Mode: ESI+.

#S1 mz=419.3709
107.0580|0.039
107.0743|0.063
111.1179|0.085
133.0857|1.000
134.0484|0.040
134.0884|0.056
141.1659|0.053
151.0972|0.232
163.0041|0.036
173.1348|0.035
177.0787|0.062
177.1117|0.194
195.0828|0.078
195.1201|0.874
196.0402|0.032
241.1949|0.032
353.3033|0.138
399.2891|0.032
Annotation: C24H51O5+; most likely C24H50O5 as [M+H]+. No structure assigned. Confidence 0.95. Elutes at 7.9 min.
Peak assignments: 353.3033: C22H41O3+ loss of C2H10O2 | 195.1201: C8H19O5+ | 151.0972: C6H15O4+ | 111.1179: C8H15+
Structure candidates for C24H50O5 [M+H]+, most likely first: 2-[2-[2-(2-hexadecoxyethoxy)ethoxy]ethoxy]ethanol, CCCCCCCCCCCCCCCCOCCOCCOCCOCCO, p=0.46 | none of these, p=0.54

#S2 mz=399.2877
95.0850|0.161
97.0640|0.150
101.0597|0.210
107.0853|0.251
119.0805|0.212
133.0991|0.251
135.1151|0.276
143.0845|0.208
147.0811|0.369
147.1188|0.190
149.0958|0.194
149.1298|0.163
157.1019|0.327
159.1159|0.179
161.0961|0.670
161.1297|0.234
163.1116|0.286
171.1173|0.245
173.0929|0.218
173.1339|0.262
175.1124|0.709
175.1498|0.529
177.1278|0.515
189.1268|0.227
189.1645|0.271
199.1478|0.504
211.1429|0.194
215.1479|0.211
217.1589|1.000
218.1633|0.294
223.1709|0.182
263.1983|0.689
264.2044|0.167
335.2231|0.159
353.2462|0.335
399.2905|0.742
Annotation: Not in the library, but it fragments like a known compound (CC(CCC(=O)O)C1CCC2C3=CC=C4CC(=O)CCC4(C)C3CCC21C) offset by +28.0313 = +C2H4. (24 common, 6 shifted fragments) So [M+H]+ of C26H38O3. The scaffold is a hypothesis. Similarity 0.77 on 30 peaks. Elutes at 7.4 min.
Peak assignments: 399.2905: C26H39O3+ precursor | 353.2462: C24H33O2+ loss of C2H6O | 263.1983: C17H27O2+ loss of C9H12O | 217.1589: C15H21O+ loss of C11H18O2 | 199.1478: C15H19+ | 189.1645: C14H21+ | 189.1268: C13H17O+ | 177.1278: C12H17O+ | 175.1124: C12H15O+ | 171.1173: C13H15+ | 163.1116: C11H15O+ | 161.0961: C11H13O+ | 159.1159: C12H15+ | 157.1019: C12H13+ | 149.0958: C10H13O+ | 147.0811: C10H11O+ | 143.0845: C11H11+ | 135.1151: C10H15+ | 107.0853: C8H11+ | 97.0640: C6H9O+ | 95.0850: C7H11+

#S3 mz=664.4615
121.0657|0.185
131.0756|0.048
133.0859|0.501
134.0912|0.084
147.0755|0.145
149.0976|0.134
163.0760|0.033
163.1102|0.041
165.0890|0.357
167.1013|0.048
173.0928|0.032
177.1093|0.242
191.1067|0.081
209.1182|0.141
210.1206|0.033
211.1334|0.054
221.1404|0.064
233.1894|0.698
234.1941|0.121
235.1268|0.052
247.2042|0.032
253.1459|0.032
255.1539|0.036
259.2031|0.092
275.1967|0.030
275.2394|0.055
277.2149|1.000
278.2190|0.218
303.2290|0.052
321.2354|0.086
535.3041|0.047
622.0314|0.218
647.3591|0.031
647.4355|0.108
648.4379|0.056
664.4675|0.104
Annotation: C34H66NO11+; most likely C34H62O11 as [M+NH4]+. No structure assigned. Confidence 0.95. Elutes at 6.2 min.
Peak assignments: 664.4675: C34H66NO11+ precursor | 647.4355: C34H63O11+ loss of NH3 | 535.3041: C26H47O11+ loss of C8H19N | 303.2290: C20H31O2+ | 277.2149: C18H29O2+ | 259.2031: C18H27O+ | 233.1894: C16H25O+ | 211.1334: C12H19O3+ | 209.1182: C12H17O3+ | 191.1067: C12H15O2+ | 165.0890: C10H13O2+ | 163.1102: C11H15O+ | 133.0859: C6H13O3+ | 121.0657: C8H9O+
Structure candidates for C34H62O11 [M+NH4]+, most likely first: Oxtoxynol-10, CC(C)(C)CC(C)(C)c1ccc(OCCOCCOCCOCCOCCOCCOCCOCCOCCOCCO)cc1, p=0.47 | CCCCCCCCc1ccc(OCCOCCOCCOCCOCCOCCOCCOCCOCCOCCO)cc1, p=0.09 | CCCCCC(C)(C)c1ccc(OCCOCCOCCOCCOCCOCCOCCOCCOCCOCCO)cc1, p=0.03 | none of these, p=0.41

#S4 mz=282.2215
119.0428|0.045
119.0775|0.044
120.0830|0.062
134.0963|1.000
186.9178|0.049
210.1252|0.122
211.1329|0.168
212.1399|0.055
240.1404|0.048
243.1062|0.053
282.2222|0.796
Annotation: C20H28N+; most likely C20H27N as [M+H]+. No structure assigned. Confidence 0.95. Elutes at 7.5 min.
Peak assignments: 282.2222: C20H28N+ precursor | 210.1252: C15H16N+ loss of C5H12 | 134.0963: C9H12N+ loss of C11H16
Structure candidates for C20H27N [M+H]+, most likely first: N-phenyl-4-(2,4,4-trimethylpentan-2-yl)aniline, CC(C)(C)CC(C)(C)c1ccc(Nc2ccccc2)cc1, p=0.32 | DBDPA, CC(C)(C)c1ccc(Nc2ccc(C(C)(C)C)cc2)cc1, p=0.04 | none of these, p=0.64

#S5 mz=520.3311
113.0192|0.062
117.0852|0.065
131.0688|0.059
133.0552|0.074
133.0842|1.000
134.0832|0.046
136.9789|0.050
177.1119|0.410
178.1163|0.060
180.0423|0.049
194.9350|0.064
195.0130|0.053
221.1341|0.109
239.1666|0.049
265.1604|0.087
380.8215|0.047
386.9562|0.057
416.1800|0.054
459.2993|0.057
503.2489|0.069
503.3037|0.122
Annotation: The ion is C22H50NO12+. This ion alone may not settle the call. Confidence 0.97. Elutes at 3.1 min.
Peak assignments: 503.3037: C22H47O12+ loss of NH3 | 195.0130: C5H7O8+ | 177.1119: C8H17O4+ | 133.0842: C6H13O3+ | 131.0688: C6H11O3+

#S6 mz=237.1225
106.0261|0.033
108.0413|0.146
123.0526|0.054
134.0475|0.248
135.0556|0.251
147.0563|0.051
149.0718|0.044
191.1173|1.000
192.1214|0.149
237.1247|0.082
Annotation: C12H17N2O3+; most likely C12H16N2O3 as [M+H]+. No structure assigned. Likely class: Carboxylic acids and derivatives. Confidence 0.95. Elutes at 3.0 min.
Peak assignments: 237.1247: C12H17N2O3+ precursor | 191.1173: C11H15N2O+ loss of CH2O2 | 149.0718: C8H9N2O+ loss of C4H8O2 | 135.0556: C7H7N2O+ loss of C5H10O2
Structure candidates for C12H16N2O3 [M+H]+, most likely first: 4-methyl-2-(pyridine-3-carbonylamino)pentanoic acid, CC(C)CC(NC(=O)c1cccnc1)C(=O)O, p=0.25 | 3-methyl-2-(pyridine-3-carbonylamino)pentanoic acid, CCC(C)C(NC(=O)c1cccnc1)C(=O)O (in silico), p=0.05 | none of these, p=0.70

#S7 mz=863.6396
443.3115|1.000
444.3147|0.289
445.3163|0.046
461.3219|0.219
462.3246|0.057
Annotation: The ion is C52H88NaO8+. Likely class: Steroids and steroid derivatives. Confidence 0.98. Elutes at 6.7 min.

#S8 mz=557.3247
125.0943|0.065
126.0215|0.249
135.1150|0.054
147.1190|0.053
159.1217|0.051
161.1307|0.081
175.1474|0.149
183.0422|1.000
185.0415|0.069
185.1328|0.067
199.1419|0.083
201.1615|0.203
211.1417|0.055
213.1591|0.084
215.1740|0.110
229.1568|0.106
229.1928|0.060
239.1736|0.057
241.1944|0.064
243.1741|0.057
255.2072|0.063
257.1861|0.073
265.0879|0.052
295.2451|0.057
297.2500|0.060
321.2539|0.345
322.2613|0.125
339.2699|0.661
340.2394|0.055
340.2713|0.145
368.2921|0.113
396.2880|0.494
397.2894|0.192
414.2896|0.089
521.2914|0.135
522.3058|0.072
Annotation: C28H49N2O7S+; most likely C28H48N2O7S as [M+H]+. No structure assigned. Confidence 0.97. Elutes at 4.7 min.
Peak assignments: 368.2921: C25H38NO+ loss of C3H11NO6S | 297.2500: C17H33N2O2+ | 295.2451: C19H35S+ | 265.0879: C14H17O3S+ | 257.1861: C13H25N2O3+ | 255.2072: C14H27N2O2+ | 243.1741: C17H23O+ | 241.1944: C18H25+ | 239.1736: C13H23N2O2+ | 229.1928: C17H25+ | 229.1568: C16H21O+ | 215.1740: C11H23N2O2+ | 213.1591: C11H21N2O2+ | 211.1417: C11H19N2O2+ | 201.1615: C15H21+ | 199.1419: C10H19N2O2+ | 185.1328: C14H17+ | 175.1474: C13H19+ | 161.1307: C12H17+ | 147.1190: C8H19S+ | 135.1150: C10H15+ | 126.0215: C2H8NO3S+ | 125.0943: C8H13O+
Structure candidates for C28H48N2O7S [M+H]+, most likely first: CC(CCC(=O)NCC(=O)NCCS(=O)(=O)O)C1CCC2C3C(O)CC4CC(O)CCC4(C)C3CCC12C (in silico), p=0.22 | none of these, p=0.78

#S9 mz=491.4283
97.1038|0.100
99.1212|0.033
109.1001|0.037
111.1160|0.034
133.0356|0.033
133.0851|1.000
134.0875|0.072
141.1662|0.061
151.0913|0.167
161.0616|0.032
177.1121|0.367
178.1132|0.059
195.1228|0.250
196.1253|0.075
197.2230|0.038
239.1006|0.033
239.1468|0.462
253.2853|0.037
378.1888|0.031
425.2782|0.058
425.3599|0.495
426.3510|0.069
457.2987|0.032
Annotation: C28H59O6+; most likely C28H58O6 as [M+H]+. No structure assigned. Confidence 0.91. Elutes at 8.4 min.
Peak assignments: 425.3599: C26H49O4+ loss of C2H10O2 | 239.1468: C10H23O6+ | 195.1228: C8H19O5+
Structure candidates for C28H58O6 [M+H]+, most likely first: 2-[2-[2-[2-(2-octadecoxyethoxy)ethoxy]ethoxy]ethoxy]ethanol, CCCCCCCCCCCCCCCCCCOCCOCCOCCOCCOCCO, p=0.43 | none of these, p=0.57

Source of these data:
Source given for the study: animalia
MS platform: maXis
Preparation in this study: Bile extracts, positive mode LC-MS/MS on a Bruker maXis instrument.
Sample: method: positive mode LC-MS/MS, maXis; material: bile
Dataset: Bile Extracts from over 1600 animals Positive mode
